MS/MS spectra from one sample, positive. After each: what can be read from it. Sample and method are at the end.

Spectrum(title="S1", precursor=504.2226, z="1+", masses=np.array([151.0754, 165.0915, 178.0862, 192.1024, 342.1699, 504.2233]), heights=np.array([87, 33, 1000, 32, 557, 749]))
Ion formula C26H34NO9+; adduct and structure open. Energy setting: 27.5.
Peak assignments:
- 151.0754 C9H11O2+
- 178.0862 C10H12NO2+
- 342.1699 C20H24NO4+
- 504.2233 C26H34NO9+ precursor

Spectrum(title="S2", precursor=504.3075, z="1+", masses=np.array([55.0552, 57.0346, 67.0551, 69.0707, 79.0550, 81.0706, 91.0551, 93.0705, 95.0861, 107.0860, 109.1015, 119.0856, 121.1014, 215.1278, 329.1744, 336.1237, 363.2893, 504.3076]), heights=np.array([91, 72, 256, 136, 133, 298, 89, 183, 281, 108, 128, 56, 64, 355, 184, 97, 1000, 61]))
Level 3: LPE 20:3 | C25H46NO7P | [M+H]+. Energy setting: 27.5.
Peak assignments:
- 55.0552 C4H7+
- 67.0551 C5H7+
- 69.0707 C5H9+
- 79.0550 C6H7+
- 81.0706 C6H9+
- 91.0551 C7H7+
- 93.0705 C7H9+
- 95.0861 C7H11+
- 107.0860 C8H11+
- 109.1015 C8H13+
- 119.0856 C9H11+
- 121.1014 C9H13+
- 215.1278 C11H19O4+
- 329.1744 C16H28NO4P+•
- 363.2893 C23H39O3+
- 504.3076 C25H47NO7P+ precursor

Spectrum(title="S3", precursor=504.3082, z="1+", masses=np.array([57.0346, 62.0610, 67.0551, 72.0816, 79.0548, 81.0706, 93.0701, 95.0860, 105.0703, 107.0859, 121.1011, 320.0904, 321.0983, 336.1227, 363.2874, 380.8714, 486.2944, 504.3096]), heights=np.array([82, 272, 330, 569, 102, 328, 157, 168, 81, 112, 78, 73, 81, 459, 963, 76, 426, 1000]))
LPE 20:3, C25H46NO7P, [M+H]+; lysophosphatidylethanolamine by its class-specific fragments. Energy setting: 27.5.
Peak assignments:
- 62.0610 C2H8NO+
- 67.0551 C5H7+
- 72.0816 C4H10N+
- 79.0548 C6H7+
- 81.0706 C6H9+
- 93.0701 C7H9+
- 95.0860 C7H11+
- 105.0703 C8H9+
- 107.0859 C8H11+
- 121.1011 C9H13+
- 320.0904 C12H19NO7P+
- 504.3096 C25H47NO7P+ precursor

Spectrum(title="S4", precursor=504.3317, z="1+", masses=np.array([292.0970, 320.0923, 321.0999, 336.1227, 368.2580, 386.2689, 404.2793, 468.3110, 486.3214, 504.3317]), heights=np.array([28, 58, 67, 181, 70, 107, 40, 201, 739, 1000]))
Ion formula C29H46NO6+; adduct and structure open. Energy setting: 27.5.
Peak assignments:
- 368.2580 C24H34NO2+
- 386.2689 C24H36NO3+
- 404.2793 C24H38NO4+
- 468.3110 C29H42NO4+
- 486.3214 C29H44NO5+
- 504.3317 C29H46NO6+ precursor

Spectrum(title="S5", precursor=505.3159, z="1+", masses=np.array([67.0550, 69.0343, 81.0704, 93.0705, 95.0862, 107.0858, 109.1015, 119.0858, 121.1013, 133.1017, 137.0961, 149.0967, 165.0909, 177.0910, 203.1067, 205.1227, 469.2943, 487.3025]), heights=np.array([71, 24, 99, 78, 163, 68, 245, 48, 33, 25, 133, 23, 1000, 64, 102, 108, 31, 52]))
Ion formula C29H45O7+; adduct and structure open. Energy setting: 27.5.
Peak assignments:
- 67.0550 C5H7+
- 81.0704 C6H9+
- 93.0705 C7H9+
- 95.0862 C7H11+
- 107.0858 C8H11+
- 109.1015 C8H13+
- 119.0858 C9H11+
- 137.0961 C9H13O+
- 165.0909 C10H13O2+
- 177.0910 C11H13O2+
- 203.1067 C13H15O2+
- 205.1227 C13H17O2+

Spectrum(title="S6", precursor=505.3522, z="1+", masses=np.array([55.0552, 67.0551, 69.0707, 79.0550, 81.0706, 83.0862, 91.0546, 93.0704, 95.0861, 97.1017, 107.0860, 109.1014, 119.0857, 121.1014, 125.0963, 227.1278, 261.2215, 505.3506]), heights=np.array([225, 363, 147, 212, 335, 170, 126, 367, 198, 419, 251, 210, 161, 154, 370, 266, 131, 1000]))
Ion formula C30H49O6+; adduct and structure open. Energy setting: 27.5.
Peak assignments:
- 55.0552 C4H7+
- 67.0551 C5H7+
- 69.0707 C5H9+
- 79.0550 C6H7+
- 81.0706 C6H9+
- 83.0862 C6H11+
- 91.0546 C7H7+
- 93.0704 C7H9+
- 95.0861 C7H11+
- 97.1017 C7H13+
- 107.0860 C8H11+
- 109.1014 C8H13+
- 119.0857 C9H11+
- 121.1014 C9H13+
- 125.0963 C8H13O+
- 227.1278 C12H19O4+
- 261.2215 C18H29O+
- 505.3506 C30H49O6+ precursor

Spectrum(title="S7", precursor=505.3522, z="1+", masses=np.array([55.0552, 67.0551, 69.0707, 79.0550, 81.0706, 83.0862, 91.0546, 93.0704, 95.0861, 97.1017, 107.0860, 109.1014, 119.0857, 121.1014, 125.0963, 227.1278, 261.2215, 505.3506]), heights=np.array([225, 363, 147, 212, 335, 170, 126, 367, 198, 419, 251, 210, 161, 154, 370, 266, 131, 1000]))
Ion formula C30H49O6+; adduct and structure open. Energy setting: 27.5.
Peak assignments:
- 55.0552 C4H7+
- 67.0551 C5H7+
- 69.0707 C5H9+
- 79.0550 C6H7+
- 81.0706 C6H9+
- 83.0862 C6H11+
- 91.0546 C7H7+
- 93.0704 C7H9+
- 95.0861 C7H11+
- 97.1017 C7H13+
- 107.0860 C8H11+
- 109.1014 C8H13+
- 119.0857 C9H11+
- 121.1014 C9H13+
- 125.0963 C8H13O+
- 227.1278 C12H19O4+
- 261.2215 C18H29O+
- 505.3506 C30H49O6+ precursor

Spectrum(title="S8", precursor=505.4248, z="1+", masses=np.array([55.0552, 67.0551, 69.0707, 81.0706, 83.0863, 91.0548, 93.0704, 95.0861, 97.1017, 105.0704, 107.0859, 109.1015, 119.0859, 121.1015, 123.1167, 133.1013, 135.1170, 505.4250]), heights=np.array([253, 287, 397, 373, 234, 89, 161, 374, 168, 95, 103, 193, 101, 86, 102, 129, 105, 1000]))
Ion formula C32H57O4+; adduct and structure open. Energy setting: 27.5.
Peak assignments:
- 55.0552 C4H7+
- 67.0551 C5H7+
- 69.0707 C5H9+
- 81.0706 C6H9+
- 83.0863 C6H11+
- 91.0548 C7H7+
- 93.0704 C7H9+
- 95.0861 C7H11+
- 97.1017 C7H13+
- 105.0704 C8H9+
- 107.0859 C8H11+
- 109.1015 C8H13+
- 119.0859 C9H11+
- 121.1015 C9H13+
- 123.1167 C9H15+
- 133.1013 C10H13+
- 135.1170 C10H15+
- 505.4250 C32H57O4+ precursor

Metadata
Source given for the study: Coptis chinensis
Acquired on: Q Exactive
Project: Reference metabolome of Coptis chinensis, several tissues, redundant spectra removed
